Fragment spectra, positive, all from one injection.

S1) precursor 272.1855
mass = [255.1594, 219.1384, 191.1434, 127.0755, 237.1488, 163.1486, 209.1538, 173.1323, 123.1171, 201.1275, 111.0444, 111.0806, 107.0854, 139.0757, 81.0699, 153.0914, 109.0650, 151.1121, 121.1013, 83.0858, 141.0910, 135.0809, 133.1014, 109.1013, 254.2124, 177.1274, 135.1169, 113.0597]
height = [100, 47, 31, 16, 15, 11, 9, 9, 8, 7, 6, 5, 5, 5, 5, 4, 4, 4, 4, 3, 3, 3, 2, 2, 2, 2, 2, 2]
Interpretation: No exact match. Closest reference: Isolactarorufin, CC1(C)CC2C(C1)C(C)(O)C13CC1(COC3=O)C2O ([M+NH4]+ 284.1856), shifted by -12.0000 (-C). That gives C14H22O4 ([M+NH4]+). Treat the relationship as a lead only. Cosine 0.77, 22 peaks. Observed at 7.7 min.
Assigned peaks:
81.0699 = C6H9+
83.0858 = C6H11+
107.0854 = C8H11+
109.0650 = C7H9O+
109.1013 = C8H13+
121.1013 = C9H13+
133.1014 = C10H13+
135.0809 = C9H11O+
135.1169 = C10H15+
163.1486 = C12H19+
173.1323 = C13H17+ loss of CH9NO4
177.1274 = C12H17O+ loss of C2H9NO3
191.1434 = C13H19O+ loss of CH7NO3
201.1275 = C14H17O+ loss of H9NO3
209.1538 = C13H21O2+ loss of CH5NO2
219.1384 = C14H19O2+ loss of 2 H2O + NH3
237.1488 = C14H21O3+ loss of H2O + NH3
255.1594 = C14H23O4+ loss of NH3

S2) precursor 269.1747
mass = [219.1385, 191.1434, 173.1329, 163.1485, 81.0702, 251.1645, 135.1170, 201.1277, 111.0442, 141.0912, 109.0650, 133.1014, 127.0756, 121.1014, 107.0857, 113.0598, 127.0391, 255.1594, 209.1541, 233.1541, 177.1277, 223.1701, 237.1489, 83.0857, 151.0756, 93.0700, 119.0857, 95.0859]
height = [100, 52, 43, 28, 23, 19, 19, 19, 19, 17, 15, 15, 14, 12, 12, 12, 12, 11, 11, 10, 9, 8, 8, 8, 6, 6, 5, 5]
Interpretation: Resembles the [M+H]+ spectrum of a known compound (CC(C(=O)O)=C1CCC2(C)CCC(=O)C(C)C2C1=O, m/z 265.1434); the precursor differs by +H4. Formula C15H24O4, [M+H]+. The link is tentative. Observed at 7.7 min.
Assigned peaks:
81.0702 = C6H9+
93.0700 = C7H9+
95.0859 = C7H11+
107.0857 = C8H11+
109.0650 = C7H9O+
119.0857 = C9H11+
121.1014 = C9H13+
133.1014 = C10H13+
135.1170 = C10H15+
151.0756 = C9H11O2+
163.1485 = C12H19+
173.1329 = C13H17+ loss of C2H8O4
177.1277 = C12H17O+ loss of C3H8O3
191.1434 = C13H19O+ loss of C2H6O3
201.1277 = C14H17O+ loss of CH8O3
209.1541 = C13H21O2+ loss of C2H4O2
219.1385 = C14H19O2+ loss of CH6O2
223.1701 = C14H23O2+ loss of CH2O2
233.1541 = C15H21O2+ loss of 2 H2O
237.1489 = C14H21O3+ loss of CH4O
251.1645 = C15H23O3+ loss of H2O

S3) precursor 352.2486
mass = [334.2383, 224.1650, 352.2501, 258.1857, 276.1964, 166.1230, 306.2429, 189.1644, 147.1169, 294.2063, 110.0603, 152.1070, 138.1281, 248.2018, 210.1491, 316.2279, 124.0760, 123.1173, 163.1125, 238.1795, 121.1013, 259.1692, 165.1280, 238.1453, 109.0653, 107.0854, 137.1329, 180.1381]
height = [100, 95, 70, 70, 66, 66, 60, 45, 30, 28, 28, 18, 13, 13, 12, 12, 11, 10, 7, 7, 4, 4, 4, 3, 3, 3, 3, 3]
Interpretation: Ion formula C20H34NO4+; adduct and structure open. Estimated probability 1.00. Observed at 7.7 min.
Assigned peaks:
110.0603 = C6H8NO+
121.1013 = C9H13+
123.1173 = C9H15+
124.0760 = C7H10NO+
138.1281 = C9H16N+
147.1169 = C11H15+
152.1070 = C9H14NO+
163.1125 = C11H15O+
166.1230 = C10H16NO+
189.1644 = C14H21+
210.1491 = C12H20NO2+
224.1650 = C13H22NO2+
238.1795 = C14H24NO2+
248.2018 = C16H26NO+
258.1857 = C17H24NO+ loss of C3H10O3
276.1964 = C17H26NO2+ loss of C3H8O2
294.2063 = C17H28NO3+ loss of C3H6O
306.2429 = C19H32NO2+ loss of CH2O2
316.2279 = C20H30NO2+ loss of 2 H2O
334.2383 = C20H32NO3+ loss of H2O
352.2501 = C20H34NO4+ precursor

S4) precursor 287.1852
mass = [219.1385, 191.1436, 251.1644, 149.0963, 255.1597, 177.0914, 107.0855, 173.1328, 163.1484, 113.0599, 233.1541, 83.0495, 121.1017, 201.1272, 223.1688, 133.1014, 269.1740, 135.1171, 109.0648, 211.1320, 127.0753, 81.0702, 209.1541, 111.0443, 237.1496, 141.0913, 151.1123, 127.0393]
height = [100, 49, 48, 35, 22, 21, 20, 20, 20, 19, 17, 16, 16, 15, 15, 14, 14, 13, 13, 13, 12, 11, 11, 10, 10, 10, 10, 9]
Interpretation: C15H27O5+; most likely C15H26O5 as [M+H]+. No structure assigned. Estimated probability 0.96. Observed at 7.7 min.
Assigned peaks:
81.0702 = C6H9+
83.0495 = C5H7O+
107.0855 = C8H11+
109.0648 = C7H9O+
111.0443 = C6H7O2+
113.0599 = C6H9O2+
121.1017 = C9H13+
127.0393 = C6H7O3+
127.0753 = C7H11O2+
133.1014 = C10H13+
135.1171 = C10H15+
141.0913 = C8H13O2+
149.0963 = C10H13O+
151.1123 = C10H15O+
163.1484 = C12H19+
173.1328 = C13H17+
191.1436 = C13H19O+ loss of C2H8O4
201.1272 = C14H17O+ loss of CH10O4
209.1541 = C13H21O2+ loss of C2H6O3
219.1385 = C14H19O2+ loss of CH8O3
223.1688 = C14H23O2+ loss of CH2O2 + H2O
233.1541 = C15H21O2+ loss of 3 H2O
237.1496 = C14H21O3+ loss of CH6O2
251.1644 = C15H23O3+ loss of 2 H2O
255.1597 = C14H23O4+ loss of CH4O
269.1740 = C15H25O4+ loss of H2O

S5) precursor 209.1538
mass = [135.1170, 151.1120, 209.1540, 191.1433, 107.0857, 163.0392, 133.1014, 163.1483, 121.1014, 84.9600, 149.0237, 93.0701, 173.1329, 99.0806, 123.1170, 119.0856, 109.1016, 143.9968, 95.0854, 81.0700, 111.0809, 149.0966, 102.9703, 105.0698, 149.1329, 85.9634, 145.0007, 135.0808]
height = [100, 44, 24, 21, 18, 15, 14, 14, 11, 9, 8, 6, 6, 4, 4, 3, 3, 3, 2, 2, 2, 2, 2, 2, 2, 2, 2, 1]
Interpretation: Ion formula C13H21O2+; adduct and structure open. Estimated probability 1.00. Observed at 8.0 min.
Assigned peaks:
93.0701 = C7H9+
107.0857 = C8H11+
121.1014 = C9H13+ loss of C4H8O2
133.1014 = C10H13+ loss of C3H8O2
135.1170 = C10H15+ loss of C3H6O2
151.1120 = C10H15O+ loss of C3H6O
163.1483 = C12H19+ loss of CH2O2
173.1329 = C13H17+ loss of 2 H2O
191.1433 = C13H19O+ loss of H2O
209.1540 = C13H21O2+ precursor

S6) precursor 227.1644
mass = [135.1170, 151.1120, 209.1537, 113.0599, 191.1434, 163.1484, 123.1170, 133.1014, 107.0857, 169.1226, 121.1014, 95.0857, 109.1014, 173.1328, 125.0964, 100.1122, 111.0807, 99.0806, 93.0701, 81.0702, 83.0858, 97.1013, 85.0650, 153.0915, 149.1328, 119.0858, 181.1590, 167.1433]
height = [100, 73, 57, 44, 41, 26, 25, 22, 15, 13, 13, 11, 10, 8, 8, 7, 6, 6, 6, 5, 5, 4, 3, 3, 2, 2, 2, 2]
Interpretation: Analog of Loliolide (CC1(C)CC(O)CC2(C)OC(=O)C=C12); mass difference +30.0470, +C2H6. That gives C13H22O3 ([M+H]+). The formula is firmer than the structure. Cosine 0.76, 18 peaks. Observed at 8.0 min.
Assigned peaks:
81.0702 = C6H9+
93.0701 = C7H9+
95.0857 = C7H11+
107.0857 = C8H11+
109.1014 = C8H13+
113.0599 = C6H9O2+
119.0858 = C9H11+
121.1014 = C9H13+
123.1170 = C9H15+
125.0964 = C8H13O+
133.1014 = C10H13+ loss of C3H10O3
135.1170 = C10H15+ loss of C3H8O3
149.1328 = C11H17+ loss of C2H6O3
151.1120 = C10H15O+ loss of C3H8O2
153.0915 = C9H13O2+ loss of C4H10O
163.1484 = C12H19+ loss of CH2O2 + H2O
167.1433 = C11H19O+ loss of C2H4O2
169.1226 = C10H17O2+ loss of C3H6O
173.1328 = C13H17+ loss of 3 H2O
181.1590 = C12H21O+ loss of CH2O2
191.1434 = C13H19O+ loss of 2 H2O
209.1537 = C13H21O2+ loss of H2O

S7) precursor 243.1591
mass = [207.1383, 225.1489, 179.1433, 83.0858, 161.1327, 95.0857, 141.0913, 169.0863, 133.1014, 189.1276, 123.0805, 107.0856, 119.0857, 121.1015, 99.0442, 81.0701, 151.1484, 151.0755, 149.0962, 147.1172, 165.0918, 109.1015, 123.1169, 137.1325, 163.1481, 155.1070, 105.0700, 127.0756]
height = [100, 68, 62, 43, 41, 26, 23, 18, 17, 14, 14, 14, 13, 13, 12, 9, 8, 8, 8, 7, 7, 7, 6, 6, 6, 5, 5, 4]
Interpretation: C13H23O4+; most likely C13H22O4 as [M+H]+. No structure assigned. Estimated probability 0.96. Observed at 8.0 min.
Assigned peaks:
81.0701 = C6H9+
83.0858 = C6H11+
95.0857 = C7H11+
99.0442 = C5H7O2+
105.0700 = C8H9+
107.0856 = C8H11+
109.1015 = C8H13+
119.0857 = C9H11+
121.1015 = C9H13+
123.0805 = C8H11O+
123.1169 = C9H15+
127.0756 = C7H11O2+
133.1014 = C10H13+
137.1325 = C10H17+
141.0913 = C8H13O2+
147.1172 = C11H15+ loss of C2H8O4
149.0962 = C10H13O+ loss of C3H10O3
151.1484 = C11H19+ loss of C2H4O4
155.1070 = C9H15O2+ loss of C4H8O2
161.1327 = C12H17+ loss of CH6O4
163.1481 = C12H19+ loss of CH4O4
165.0918 = C10H13O2+ loss of C3H10O2
169.0863 = C9H13O3+ loss of C4H10O
179.1433 = C12H19O+ loss of CH2O2 + H2O
189.1276 = C13H17O+ loss of 3 H2O
207.1383 = C13H19O2+ loss of 2 H2O
225.1489 = C13H21O3+ loss of H2O

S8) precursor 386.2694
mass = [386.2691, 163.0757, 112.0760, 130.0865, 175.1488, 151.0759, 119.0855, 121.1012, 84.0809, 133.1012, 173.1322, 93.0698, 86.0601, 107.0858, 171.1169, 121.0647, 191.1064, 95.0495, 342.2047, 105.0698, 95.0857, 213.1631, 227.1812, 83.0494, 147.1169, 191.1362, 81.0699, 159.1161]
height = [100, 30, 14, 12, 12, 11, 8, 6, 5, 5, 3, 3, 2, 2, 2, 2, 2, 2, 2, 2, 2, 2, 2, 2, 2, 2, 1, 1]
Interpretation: C24H36NO3+; most likely C24H35NO3 as [M+H]+. No structure assigned. Estimated probability 0.80. Observed at 8.2 min.
Assigned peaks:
81.0699 = C6H9+
83.0494 = C5H7O+
84.0809 = C5H10N+
86.0601 = C4H8NO+
93.0698 = C7H9+
95.0495 = C6H7O+
95.0857 = C7H11+
105.0698 = C8H9+
107.0858 = C8H11+
112.0760 = C6H10NO+
119.0855 = C9H11+
121.0647 = C8H9O+
121.1012 = C9H13+
130.0865 = C6H12NO2+
133.1012 = C10H13+
147.1169 = C11H15+
151.0759 = C9H11O2+
159.1161 = C12H15+
163.0757 = C10H11O2+
171.1169 = C13H15+
173.1322 = C13H17+
175.1488 = C13H19+
191.1064 = C12H15O2+
213.1631 = C16H21+
386.2691 = C24H36NO3+ precursor

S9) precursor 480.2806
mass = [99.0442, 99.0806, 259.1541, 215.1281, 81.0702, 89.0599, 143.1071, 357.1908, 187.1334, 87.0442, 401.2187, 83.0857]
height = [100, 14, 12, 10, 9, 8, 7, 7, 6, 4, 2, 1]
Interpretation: C22H42NO10+; most likely C22H38O10 as [M+NH4]+. No structure assigned. Estimated probability 0.99. Observed at 8.2 min.
Assigned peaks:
81.0702 = C6H9+
89.0599 = C4H9O2+
99.0442 = C5H7O2+
99.0806 = C6H11O+
143.1071 = C8H15O2+
187.1334 = C10H19O3+
215.1281 = C11H19O4+
259.1541 = C13H23O5+

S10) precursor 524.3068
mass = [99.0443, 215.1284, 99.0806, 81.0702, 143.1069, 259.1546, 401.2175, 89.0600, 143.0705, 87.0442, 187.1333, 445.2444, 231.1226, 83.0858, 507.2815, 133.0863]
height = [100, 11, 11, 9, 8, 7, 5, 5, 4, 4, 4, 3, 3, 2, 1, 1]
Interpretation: C24H46NO11+; most likely C24H42O11 as [M+NH4]+. No structure assigned. Estimated probability 0.94. Observed at 8.2 min.
Assigned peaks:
81.0702 = C6H9+
89.0600 = C4H9O2+
99.0443 = C5H7O2+
99.0806 = C6H11O+
143.0705 = C7H11O3+
143.1069 = C8H15O2+
215.1284 = C11H19O4+
259.1546 = C13H23O5+

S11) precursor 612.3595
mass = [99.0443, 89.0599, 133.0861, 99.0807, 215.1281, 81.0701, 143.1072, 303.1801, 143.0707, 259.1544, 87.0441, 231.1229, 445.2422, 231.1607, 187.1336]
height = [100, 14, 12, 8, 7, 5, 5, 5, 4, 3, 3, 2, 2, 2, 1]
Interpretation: C28H54NO13+; most likely C28H50O13 as [M+NH4]+. No structure assigned. Likely class: Carboxylic acids and derivatives. Estimated probability 0.97. Observed at 8.2 min.
Assigned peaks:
81.0701 = C6H9+
89.0599 = C4H9O2+
99.0443 = C5H7O2+
99.0807 = C6H11O+
133.0861 = C6H13O3+
143.0707 = C7H11O3+
143.1072 = C8H15O2+
215.1281 = C11H19O4+
303.1801 = C15H27O6+

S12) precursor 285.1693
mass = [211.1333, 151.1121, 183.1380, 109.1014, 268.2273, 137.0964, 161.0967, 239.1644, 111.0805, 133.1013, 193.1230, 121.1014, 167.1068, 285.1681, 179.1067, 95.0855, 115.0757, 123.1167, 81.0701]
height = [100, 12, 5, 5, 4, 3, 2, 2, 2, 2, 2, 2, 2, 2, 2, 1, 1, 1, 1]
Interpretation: Ion formula C15H25O5+; adduct and structure open. Estimated probability 0.99. Observed at 8.3 min.
Assigned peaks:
109.1014 = C8H13+
151.1121 = C10H15O+
183.1380 = C11H19O2+
211.1333 = C12H19O3+ loss of C3H6O2
285.1681 = C15H25O5+ precursor

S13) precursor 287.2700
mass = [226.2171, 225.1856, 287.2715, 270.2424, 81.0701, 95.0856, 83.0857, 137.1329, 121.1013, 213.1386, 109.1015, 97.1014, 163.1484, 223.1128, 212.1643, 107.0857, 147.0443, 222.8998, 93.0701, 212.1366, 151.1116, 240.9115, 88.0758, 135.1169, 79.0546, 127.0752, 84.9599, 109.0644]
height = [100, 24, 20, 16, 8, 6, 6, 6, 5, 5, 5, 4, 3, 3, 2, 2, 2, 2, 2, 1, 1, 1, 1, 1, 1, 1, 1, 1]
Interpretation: C16H35N2O2+; most likely C16H34N2O2 as [M+H]+. No structure assigned. Estimated probability 0.92. Observed at 8.3 min.
Assigned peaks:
81.0701 = C6H9+
83.0857 = C6H11+
95.0856 = C7H11+
109.1015 = C8H13+
121.1013 = C9H13+
137.1329 = C10H17+
226.2171 = C14H28NO+ loss of C2H7NO
270.2424 = C16H32NO2+ loss of NH3
287.2715 = C16H35N2O2+ precursor

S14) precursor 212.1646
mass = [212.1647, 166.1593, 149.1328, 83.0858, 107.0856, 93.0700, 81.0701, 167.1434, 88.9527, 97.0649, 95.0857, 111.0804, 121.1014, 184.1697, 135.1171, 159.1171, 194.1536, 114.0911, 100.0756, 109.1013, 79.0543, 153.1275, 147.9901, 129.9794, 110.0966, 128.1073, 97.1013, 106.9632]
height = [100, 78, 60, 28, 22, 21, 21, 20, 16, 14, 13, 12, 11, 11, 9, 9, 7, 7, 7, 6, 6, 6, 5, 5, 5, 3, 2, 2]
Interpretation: Ion formula C12H22NO2+; adduct and structure open. Estimated probability 1.00. Observed at 8.3 min.
Assigned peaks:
79.0543 = C6H7+
81.0701 = C6H9+
83.0858 = C6H11+
93.0700 = C7H9+
95.0857 = C7H11+
97.0649 = C6H9O+
100.0756 = C5H10NO+
107.0856 = C8H11+
109.1013 = C8H13+
110.0966 = C7H12N+
111.0804 = C7H11O+
114.0911 = C6H12NO+ loss of C6H10O
121.1014 = C9H13+ loss of C3H9NO2
135.1171 = C10H15+ loss of C2H7NO2
149.1328 = C11H17+ loss of CH5NO2
153.1275 = C10H17O+ loss of C2H5NO
159.1171 = C12H15+ loss of 2 H2O + NH3
166.1593 = C11H20N+ loss of CH2O2
167.1434 = C11H19O+ loss of CH3NO
184.1697 = C11H22NO+ loss of CO
194.1536 = C12H20NO+ loss of H2O
212.1647 = C12H22NO2+ precursor

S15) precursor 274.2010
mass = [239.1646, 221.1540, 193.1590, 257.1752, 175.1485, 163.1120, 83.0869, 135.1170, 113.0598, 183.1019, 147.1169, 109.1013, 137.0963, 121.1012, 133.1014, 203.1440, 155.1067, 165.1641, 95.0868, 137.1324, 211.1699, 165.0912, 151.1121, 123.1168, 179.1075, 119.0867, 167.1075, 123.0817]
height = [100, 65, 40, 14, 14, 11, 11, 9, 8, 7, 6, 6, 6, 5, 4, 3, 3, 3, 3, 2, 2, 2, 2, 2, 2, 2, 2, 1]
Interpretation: Level 3: related to the [M+NH4]+ ion of 3-(5,6-dihydroxyheptyl)-4-methyl-2H-furan-5-one, CC1=C(CCCCC(O)C(C)O)COC1=O, with +C2H4 (+28.0313 Da). So [M+NH4]+ of C14H24O4. The scaffold is a hypothesis. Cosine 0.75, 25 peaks. Observed at 8.3 min.
Assigned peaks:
109.1013 = C8H13+
121.1012 = C9H13+
123.1168 = C9H15+
133.1014 = C10H13+
135.1170 = C10H15+
137.0963 = C9H13O+
137.1324 = C10H17+
147.1169 = C11H15+
163.1120 = C11H15O+
165.1641 = C12H21+
175.1485 = C13H19+ loss of CH9NO4
179.1075 = C11H15O2+ loss of C3H13NO2
193.1590 = C13H21O+ loss of CH7NO3
203.1440 = C14H19O+ loss of H9NO3
221.1540 = C14H21O2+ loss of 2 H2O + NH3
239.1646 = C14H23O3+ loss of H2O + NH3
257.1752 = C14H25O4+ loss of NH3

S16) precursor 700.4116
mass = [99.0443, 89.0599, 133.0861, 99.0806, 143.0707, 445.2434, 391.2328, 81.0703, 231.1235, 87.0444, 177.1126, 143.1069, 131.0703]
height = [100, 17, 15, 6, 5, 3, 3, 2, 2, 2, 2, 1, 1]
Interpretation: C32H62NO15+; most likely C32H58O15 as [M+NH4]+. No structure assigned. Estimated probability 0.99. Observed at 8.4 min.
Assigned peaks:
89.0599 = C4H9O2+
99.0443 = C5H7O2+
99.0806 = C6H11O+
133.0861 = C6H13O3+
143.0707 = C7H11O3+

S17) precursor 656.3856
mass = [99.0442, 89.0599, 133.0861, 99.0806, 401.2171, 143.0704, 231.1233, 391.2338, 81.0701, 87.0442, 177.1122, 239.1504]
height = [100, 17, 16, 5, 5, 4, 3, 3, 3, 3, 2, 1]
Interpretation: C30H58NO14+; most likely C30H54O14 as [M+NH4]+. No structure assigned. Estimated probability 0.99. Observed at 8.4 min.
Assigned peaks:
89.0599 = C4H9O2+
99.0442 = C5H7O2+
99.0806 = C6H11O+
133.0861 = C6H13O3+
143.0704 = C7H11O3+

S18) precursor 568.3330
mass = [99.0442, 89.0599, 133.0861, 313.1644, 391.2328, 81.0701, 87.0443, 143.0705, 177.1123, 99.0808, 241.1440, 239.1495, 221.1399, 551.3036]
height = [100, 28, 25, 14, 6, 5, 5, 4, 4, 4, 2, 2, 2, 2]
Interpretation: C26H50NO12+; most likely C26H46O12 as [M+NH4]+. No structure assigned. Estimated probability 0.96. Observed at 8.4 min.
Assigned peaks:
81.0701 = C6H9+
87.0443 = C4H7O2+
89.0599 = C4H9O2+
99.0442 = C5H7O2+
99.0808 = C6H11O+
133.0861 = C6H13O3+
143.0705 = C7H11O3+
177.1123 = C8H17O4+
391.2328 = C19H35O8+

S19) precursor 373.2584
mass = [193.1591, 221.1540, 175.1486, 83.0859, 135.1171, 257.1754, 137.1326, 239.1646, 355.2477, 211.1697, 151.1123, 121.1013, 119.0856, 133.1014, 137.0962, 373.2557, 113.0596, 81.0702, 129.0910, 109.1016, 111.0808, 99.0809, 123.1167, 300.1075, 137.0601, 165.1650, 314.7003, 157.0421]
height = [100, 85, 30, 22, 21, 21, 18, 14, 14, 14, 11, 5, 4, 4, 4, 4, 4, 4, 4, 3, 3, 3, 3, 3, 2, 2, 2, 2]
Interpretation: C20H37O6+; most likely C20H36O6 as [M+H]+. No structure assigned. Estimated probability 0.87. Observed at 8.4 min.
Assigned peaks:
83.0859 = C6H11+
113.0596 = C6H9O2+
119.0856 = C9H11+
121.1013 = C9H13+
133.1014 = C10H13+
135.1171 = C10H15+
137.0962 = C9H13O+
137.1326 = C10H17+
151.1123 = C10H15O+
175.1486 = C13H19+
193.1591 = C13H21O+
211.1697 = C13H23O2+
239.1646 = C14H23O3+
257.1754 = C14H25O4+
355.2477 = C20H35O5+ loss of H2O
373.2557 = C20H37O6+ precursor

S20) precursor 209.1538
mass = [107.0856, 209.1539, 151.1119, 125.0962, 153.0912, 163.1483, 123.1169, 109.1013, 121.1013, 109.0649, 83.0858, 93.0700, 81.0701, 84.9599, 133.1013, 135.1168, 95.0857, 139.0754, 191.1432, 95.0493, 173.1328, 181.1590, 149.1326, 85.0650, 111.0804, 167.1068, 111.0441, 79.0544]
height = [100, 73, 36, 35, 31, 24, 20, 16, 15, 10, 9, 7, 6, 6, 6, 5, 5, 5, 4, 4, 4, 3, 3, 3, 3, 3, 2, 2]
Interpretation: Ion formula C13H21O2+; adduct and structure open. Estimated probability 1.00. Observed at 8.5 min.
Assigned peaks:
81.0701 = C6H9+
83.0858 = C6H11+
93.0700 = C7H9+
95.0857 = C7H11+
107.0856 = C8H11+
109.0649 = C7H9O+
109.1013 = C8H13+
121.1013 = C9H13+ loss of C4H8O2
123.1169 = C9H15+ loss of C4H6O2
125.0962 = C8H13O+ loss of C5H8O
133.1013 = C10H13+ loss of C3H8O2
135.1168 = C10H15+ loss of C3H6O2
139.0754 = C8H11O2+ loss of C5H10
151.1119 = C10H15O+ loss of C3H6O
153.0912 = C9H13O2+ loss of C4H8
163.1483 = C12H19+ loss of CH2O2
191.1432 = C13H19O+ loss of H2O
209.1539 = C13H21O2+ precursor

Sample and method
Source given for the study: environmental samples
Instrument: Q Exactive
Study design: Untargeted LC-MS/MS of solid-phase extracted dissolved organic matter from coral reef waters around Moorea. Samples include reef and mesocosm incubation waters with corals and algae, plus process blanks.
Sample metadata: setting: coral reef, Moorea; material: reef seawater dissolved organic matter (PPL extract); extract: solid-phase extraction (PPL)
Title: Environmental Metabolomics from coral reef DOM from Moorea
